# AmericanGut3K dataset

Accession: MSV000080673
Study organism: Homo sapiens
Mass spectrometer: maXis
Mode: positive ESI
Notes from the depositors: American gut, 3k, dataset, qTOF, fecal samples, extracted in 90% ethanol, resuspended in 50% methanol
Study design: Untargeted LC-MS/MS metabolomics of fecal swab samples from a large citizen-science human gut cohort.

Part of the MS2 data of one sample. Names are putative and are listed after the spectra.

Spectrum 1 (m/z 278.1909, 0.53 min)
278.1905(100%) [C20H24N+ (precursor)];234.1373(4%);233.1330(23%) [C18H17+ loss of C2H7N];219.1134(2%);218.1116(7%);217.0997(3%);205.1002(7%) [C16H13+ loss of C4H11N];204.0927(5%) [C16H12+•];203.0857(5%);202.0763(2%);193.1026(2%);192.0894(2%);191.0847(10%) [C15H11+ loss of C5H13N];189.0706(1%);179.0833(3%);178.0794(3%);155.0855(4%) [C12H11+];129.0703(2%) [C10H9+];117.0692(9%) [C9H9+];115.0552(2%);105.0691(7%) [C8H9+];91.0534(7%) [C7H7+].
Spectrum 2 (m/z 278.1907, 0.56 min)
278.1901(100%) [C20H24N+ (precursor)];251.0814(3%);234.1316(3%);233.1324(23%) [C18H17+ loss of C2H7N];231.0294(2%);219.1122(5%);218.1077(9%) [C17H14+•];204.9165(2%);204.0950(6%);203.0855(6%);192.0918(4%) [C15H12+•];191.0848(19%) [C15H11+ loss of C5H13N];179.0840(6%);178.0782(7%) [C14H10+•];166.0758(2%);155.0862(5%) [C12H11+];124.0851(5%);118.0721(4%);117.0697(13%) [C9H9+];105.0699(6%) [C8H9+];91.0537(9%) [C7H7+];84.0786(3%).
Spectrum 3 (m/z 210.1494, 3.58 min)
210.1487(19%) [C12H20NO2+ (precursor)];199.0619(7%);195.0308(7%);193.1447(17%) [C12H19NO+•];192.1376(100%) [C12H18NO+ loss of H2O];186.9425(12%);185.0202(8%);175.1497(7%);175.0977(8%);163.1506(7%);150.0646(16%);144.9654(9%);129.0481(8%);121.0971(17%);112.0733(7%);107.0844(7%) [C8H11+];99.0414(9%);98.0614(14%).
Spectrum 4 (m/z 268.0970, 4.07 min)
268.0967(100%) [C16H14NO3+ (precursor)];213.1104(3%);212.1061(13%) [C14H14NO+ loss of C2O2];185.1156(3%);184.1116(21%) [C13H14N+ loss of C3O3];183.1039(1%);153.0710(1%).
Spectrum 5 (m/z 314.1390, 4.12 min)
314.1384(6%) [C18H20NO4+ (precursor)];286.1073(10%) [C16H16NO4+ loss of C2H4];269.1001(17%);268.0971(100%) [C16H14NO3+ loss of C2H6O];212.1073(9%) [C14H14NO+];184.1122(11%) [C13H14N+].
Spectrum 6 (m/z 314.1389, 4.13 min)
314.1386(6%) [C18H20NO4+ (precursor)];286.1072(10%) [C16H16NO4+ loss of C2H4];269.1004(18%);268.0971(100%) [C16H14NO3+ loss of C2H6O];212.1074(9%) [C14H14NO+];184.1123(12%) [C13H14N+].
Spectrum 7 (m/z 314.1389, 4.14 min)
314.1391(5%) [C18H20NO4+ (precursor)];286.1077(10%) [C16H16NO4+ loss of C2H4];269.1006(18%);268.0970(100%) [C16H14NO3+ loss of C2H6O];212.1074(9%) [C14H14NO+];184.1123(11%) [C13H14N+].
Spectrum 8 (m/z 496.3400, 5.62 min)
496.3383(100%) [C24H51NO7P+ (precursor)];478.8273(4%);478.3243(7%);456.1456(3%);451.0165(4%);401.1448(3%);387.0395(3%);375.0146(3%);327.1665(3%);313.2782(12%);302.8635(3%);195.0926(3%);185.0777(9%);184.9136(3%);184.0735(86%) [C5H15NO4P+];126.0042(4%);120.0838(3%);104.1065(30%) [C5H14NO+];86.0961(3%).

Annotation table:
1 (278.1909): Composition C20H24N+; not identified further. Likely class: Dibenzocycloheptenes.
2 (278.1907): Composition C20H24N+; not identified further. Estimated probability 1.00.
3 (210.1494): Composition C12H20NO2+; not identified further.
4 (268.0970): Composition C16H14NO3+; not identified further. Possibly formed in the source. Estimated probability 0.99.
5 (314.1390): Composition C18H20NO4+; not identified further.
6 (314.1389): Composition C18H20NO4+; not identified further.
7 (314.1389): Composition C18H20NO4+; not identified further.
8 (496.3400): lysophosphatidylcholine; LPC 16:0; C24H50NO7P; [M+H]+.
